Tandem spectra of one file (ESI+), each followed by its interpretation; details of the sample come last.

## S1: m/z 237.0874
(221.0913, 5); (219.0315, 4); (202.0504, 5) <C11H8NO3+ loss of H2O + NH3>; (193.1308, 6); (179.0828, 5) <C9H11N2O2+ loss of C2H2O2>; (175.0523, 9); (173.0719, 5) <C10H9N2O+ loss of CH2O2 + H2O>; (167.0835, 4); (165.0569, 5); (158.0603, 9) <C10H8NO+ loss of CH5NO3>; (157.0768, 7) <C10H9N2+ loss of CH4O4>; (147.0640, 7); (146.0605, 100) <C9H8NO+ loss of C2H5NO3>; (136.0784, 7); (135.0931, 4); (132.0449, 11) <C8H6NO+>; (130.0671, 8); (128.0499, 30) <C9H6N+>
ID: Likely formula C11H12N2O4 ([M+H]+, ion C11H13N2O4+). Estimated probability 0.91. RT = 0.4 min.
Chance of each structure for C11H12N2O4 [M+H]+: 3-(3-hydroxy-2-oxo-2,3-dihydro-1H-indol-3-yl)-alanine, NC(CC1(O)C(=O)Nc2ccccc21)C(=O)O, p=0.31 | O=C(O)C1CC2c3ccccc3N(O)C2(O)N1, p=0.11 | 2-amino-3-(3,4-dihydroxyindol-3-yl)propanoic acid, NC(CC1(O)C=Nc2cccc(O)c21)C(=O)O, p=0.04 | other, p=0.54

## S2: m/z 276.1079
(234.1960, 6); (230.1387, 4); (217.1696, 5); (189.1404, 7); (186.0541, 4) <C11H8NO2+ loss of H10O5>; (168.0647, 15) <C8H10NO3+>; (145.0714, 5); (144.0653, 28) <C6H10NO3+>; (139.0585, 8); (138.0553, 100) <C7H8NO2+>; (133.0329, 13); (127.0584, 4); (126.0558, 21) <C6H8NO2+>; (120.0834, 6); (109.0273, 7); (104.0531, 7); (98.0604, 8) <C5H8NO+>; (96.0459, 34)
ID: The ion is C11H18NO7+. Class: Organooxygen compounds. Estimated probability 0.98. RT = 0.4 min.
Chance of each structure: N-Acetylmuramic Acid, CC(=O)NC1C(O)OC(CO)C(O)C1OC(C)C(=O)O as [M+H-H2O]+, p=0.30 | 2-Acetamido-4-O-(1-carboxyethyl)-2-deoxyglucose, CC(=O)NC1C(O)OC(CO)C(OC(C)C(=O)O)C1O as [M+H-H2O]+, p=0.05 | (5-acetamido-3,4,6-trihydroxyoxan-2-yl)methyl prop-2-enoate, C=CC(=O)OCC1OC(O)C(NC(C)=O)C(O)C1O as [M+H]+, p=0.04 | C=CC(=O)OC1OC(CO)C(O)C(O)C1NC(C)=O as [M+H]+, p=0.04 | other, p=0.57

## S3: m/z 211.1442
(209.1288, 71); (194.1145, 33); (193.1327, 17) <C11H17N2O+ loss of H2O>; (176.1073, 17) <C11H14NO+ loss of H2O + NH3>; (164.1271, 13); (163.1231, 100) <C10H15N2+ loss of CH4O2>; (149.1095, 23); (148.1144, 9); (148.0753, 36) <C9H10NO+ loss of C2H9NO>; (146.0972, 14) <C10H12N+ loss of CH7NO2>; (136.0761, 9) <C8H10NO+ loss of C3H9NO>; (135.0923, 18) <C8H11N2+ loss of C3H8O2>; (122.0848, 16) <C7H10N2+•>; (120.0831, 14); (112.0758, 26) <C6H10NO+ loss of C5H9NO>; (110.0953, 29); (106.0652, 11) <C7H8N+>; (94.0635, 17)
ID: The ion is C11H19N2O2+. Estimated probability 0.99. RT = 0.7 min

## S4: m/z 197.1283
(195.0735, 5); (180.1022, 8) <C10H14NO2+ loss of NH3>; (177.1363, 10); (176.0220, 6); (174.9870, 5); (170.0542, 4); (154.9572, 4); (153.0615, 5); (134.0967, 100) <C9H12N+ loss of CH5NO2>; (134.0626, 6); (132.0799, 10); (120.0779, 4); (119.0720, 26); (118.0648, 5) <C8H8N+ loss of C2H9NO2>; (105.0645, 6); (94.0632, 5); (93.0575, 6); (84.0870, 14)
ID: The ion is C10H17N2O2+. Estimated probability 0.97. RT = 1.2 min

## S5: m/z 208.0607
(163.0577, 13); (162.0553, 100) <C9H8NO2+ loss of CH2O2>; (145.0455, 6); (144.0439, 36) <C9H6NO+ loss of CH2O2 + H2O>; (134.0603, 26) <C8H8NO+ loss of C2H2O3>; (116.0503, 25)
ID: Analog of 2-oxo-1,2,3,4-tetrahydroquinoline-4-carboxylic acid (O=C1CC(C(=O)O)c2ccccc2N1); mass difference +15.9949, +O. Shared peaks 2, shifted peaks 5. So [M+H]+ of C10H9NO4. Most simply an extra oxygen (hydroxylated or oxidized form), position undetermined. The formula is firmer than the structure. RT = 1.4 min

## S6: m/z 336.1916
(319.1843, 17); (318.1826, 92) <C17H24N3O3+ loss of H2O>; (302.1606, 8); (301.1569, 42) <C17H21N2O3+ loss of H2O + NH3>; (301.0476, 6); (300.1709, 39) <C17H22N3O2+ loss of 2 H2O>; (274.1245, 12); (273.1240, 100) <C15H17N2O3+ loss of C2H9NO>; (272.1412, 7); (259.1598, 8); (258.1602, 27) <C15H20N3O+ loss of C2H6O3>; (255.1088, 9); (229.1334, 6) <C14H17N2O+>; (219.1140, 8) <C12H15N2O2+>; (209.0716, 7); (157.0706, 5); (146.0690, 5); (144.0826, 7)
ID: Likely formula C17H25N3O4 ([M+H]+, ion C17H26N3O4+). Estimated probability 0.81. RT = 1.7 min

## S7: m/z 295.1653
(269.9582, 5); (241.0640, 6); (231.1043, 5); (225.0149, 5); (203.9731, 5); (202.1416, 5); (191.1332, 7); (164.0672, 6); (152.0641, 6); (137.1115, 5); (137.0769, 8); (137.0400, 6); (136.0759, 100) <C8H10NO+>; (134.0585, 5); (132.0777, 7); (126.0617, 7); (119.0501, 14) <C8H7O+>; (91.0554, 24)
ID: Likely formula C15H22N2O4 ([M+H]+, ion C15H23N2O4+). Class: Carboxylic acids and derivatives. Estimated probability 0.91. RT = 1.7 min

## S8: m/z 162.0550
(162.0546, 44) <C9H8NO2+ (precursor)>; (144.0449, 52) <C9H6NO+ loss of H2O>; (134.0606, 4) <C8H8NO+ loss of CO>; (117.0531, 15); (116.0499, 100) <C8H6N+ loss of CH2O2>; (106.0626, 5); (90.0467, 5); (89.0379, 18) <C7H5+ loss of C2H3NO2>
ID: Likely formula C9H7NO2 ([M+H]+, ion C9H8NO2+). Class: Quinolines and derivatives. Estimated probability 0.98. RT = 2.5 min

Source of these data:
Organism: Mus musculus
Instrument: impact
Material: caecum tissue
Health: healthy
Extract: methanol-water (1:1)
Method: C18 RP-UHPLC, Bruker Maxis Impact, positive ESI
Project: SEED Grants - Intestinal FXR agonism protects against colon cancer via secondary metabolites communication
